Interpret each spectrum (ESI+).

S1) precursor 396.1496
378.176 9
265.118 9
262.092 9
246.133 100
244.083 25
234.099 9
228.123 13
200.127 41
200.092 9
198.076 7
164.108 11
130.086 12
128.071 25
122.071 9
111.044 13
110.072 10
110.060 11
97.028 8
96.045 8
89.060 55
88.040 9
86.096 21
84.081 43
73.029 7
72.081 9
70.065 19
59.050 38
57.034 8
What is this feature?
Ion formula probably C15H26NO11+. Another ion of the same compound would help confirm this. RT = 0.4 min

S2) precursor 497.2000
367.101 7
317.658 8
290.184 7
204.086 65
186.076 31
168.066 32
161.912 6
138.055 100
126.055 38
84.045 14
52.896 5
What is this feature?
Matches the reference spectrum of (NAG)(NAM)-None. Formula C19H32N2O13, ion [M+H]+, structure CC(OC1C(NC(C)=O)C(O)OC(CO)C1OC1OC(CO)C(O)C(O)C1NC(C)=O)C(=O)O. RT = 0.5 min

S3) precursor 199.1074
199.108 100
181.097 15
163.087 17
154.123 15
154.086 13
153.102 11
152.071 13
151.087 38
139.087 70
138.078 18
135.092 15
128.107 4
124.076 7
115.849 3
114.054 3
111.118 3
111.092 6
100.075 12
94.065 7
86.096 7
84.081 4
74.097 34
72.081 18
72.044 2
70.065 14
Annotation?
Likely formula C9H14N2O3 ([M+H]+, ion C9H15N2O3+). RT = 0.6 min

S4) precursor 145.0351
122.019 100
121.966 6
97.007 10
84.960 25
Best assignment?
Not annotated. RT = 2.0 min

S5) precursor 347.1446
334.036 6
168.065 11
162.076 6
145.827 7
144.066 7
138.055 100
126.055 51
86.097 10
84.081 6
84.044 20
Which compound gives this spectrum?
Composition C14H23N2O8+; not identified further. RT = 2.1 min.
Ranked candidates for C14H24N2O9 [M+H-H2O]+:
  (NAM)-A, CC(=O)NC1C(O)OC(CO)C(O)C1OC(C)C(=O)NC(C)C(=O)O: 0.20
  other: 0.80

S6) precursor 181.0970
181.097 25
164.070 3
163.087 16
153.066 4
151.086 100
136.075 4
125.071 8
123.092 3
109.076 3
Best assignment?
Composition C9H13N2O2+; not identified further. RT = 2.2 min

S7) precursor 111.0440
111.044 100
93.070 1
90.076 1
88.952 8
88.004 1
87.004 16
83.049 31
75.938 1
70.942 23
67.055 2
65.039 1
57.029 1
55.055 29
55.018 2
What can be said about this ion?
Composition C6H7O2+; not identified further. RT = 2.4 min

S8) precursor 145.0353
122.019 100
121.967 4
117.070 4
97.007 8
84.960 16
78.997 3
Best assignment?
No annotation. RT = 2.5 min

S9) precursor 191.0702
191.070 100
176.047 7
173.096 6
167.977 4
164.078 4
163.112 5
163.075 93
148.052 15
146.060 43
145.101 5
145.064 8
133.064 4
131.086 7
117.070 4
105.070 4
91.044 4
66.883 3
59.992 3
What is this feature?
3,4-Dimethoxycinnamic acid, COc1ccc(C=CC(=O)O)cc1OC; C11H12O4, [M+H-H2O]+. No standard was run. RT = 2.6 min.
Ranked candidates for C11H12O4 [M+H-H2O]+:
  3,4-Dimethoxycinnamic acid, COc1ccc(C=CC(=O)O)cc1OC: 0.91
  other: 0.09

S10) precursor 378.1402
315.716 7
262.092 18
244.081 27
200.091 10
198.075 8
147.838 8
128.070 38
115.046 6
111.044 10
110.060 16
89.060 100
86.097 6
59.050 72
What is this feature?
Composition C15H24NO10+; not identified further. RT = 2.6 min

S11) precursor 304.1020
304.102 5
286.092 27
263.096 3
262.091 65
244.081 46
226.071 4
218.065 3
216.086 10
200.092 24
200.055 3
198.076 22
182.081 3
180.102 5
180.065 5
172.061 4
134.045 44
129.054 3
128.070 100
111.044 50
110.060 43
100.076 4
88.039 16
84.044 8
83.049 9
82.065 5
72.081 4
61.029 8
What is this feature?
Composition C12H18NO8+; not identified further. RT = 2.8 min

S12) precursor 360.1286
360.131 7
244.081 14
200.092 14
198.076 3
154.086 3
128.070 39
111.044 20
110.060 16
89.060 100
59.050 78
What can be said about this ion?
Ion formula probably C15H22NO9+. Another ion of the same compound would help confirm this. RT = 2.9 min

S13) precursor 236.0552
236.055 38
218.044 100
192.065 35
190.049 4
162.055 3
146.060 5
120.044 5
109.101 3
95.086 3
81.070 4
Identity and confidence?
Likely formula C11H9NO5 ([M+H]+, ion C11H10NO5+). RT = 3.1 min

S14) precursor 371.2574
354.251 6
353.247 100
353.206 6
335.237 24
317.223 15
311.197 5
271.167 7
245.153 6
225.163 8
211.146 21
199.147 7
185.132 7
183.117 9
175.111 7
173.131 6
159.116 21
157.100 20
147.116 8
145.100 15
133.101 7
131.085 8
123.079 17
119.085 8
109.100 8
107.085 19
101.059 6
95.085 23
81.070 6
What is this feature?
Level 3: related to the [M+H-2H2O]+ ion of 6a,12a-Dihydroxylithocholic acid, CC(CCC(=O)O)C1CCC2C3CC(O)C4CC(O)CCC4(C)C3CC(O)C12C, with -H2 (-2.0157 Da). Ion formula C24H35O3+. Treat the relationship as a lead only. RT = 3.7 min

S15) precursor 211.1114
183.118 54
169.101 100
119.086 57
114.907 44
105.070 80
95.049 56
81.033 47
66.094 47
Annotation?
Composition C15H15O+; not identified further. RT = 3.8 min

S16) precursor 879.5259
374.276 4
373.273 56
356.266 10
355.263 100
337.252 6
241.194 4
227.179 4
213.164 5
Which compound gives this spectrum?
No confident match or formula. RT = 4.3 min

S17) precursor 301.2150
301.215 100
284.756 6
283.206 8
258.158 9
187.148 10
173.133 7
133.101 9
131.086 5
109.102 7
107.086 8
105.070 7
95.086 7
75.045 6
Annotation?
Composition C20H29O2+; not identified further. RT = 5.8 min

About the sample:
Organism: Mus musculus
Mass spectrometer: Q Exactive
Run details: latitude and longitude as deposited: 42.06 N, 87.67 W; time: pre sleep deprivation; strain: C57BL/6N; method: C18 reverse phase, positive mode, Q Exactive; treatment: BBS (control); material: stool; sleep: sleep deprivation; extract: methanol-water (1:1)
Title: ONR Primary - Stool
MassIVE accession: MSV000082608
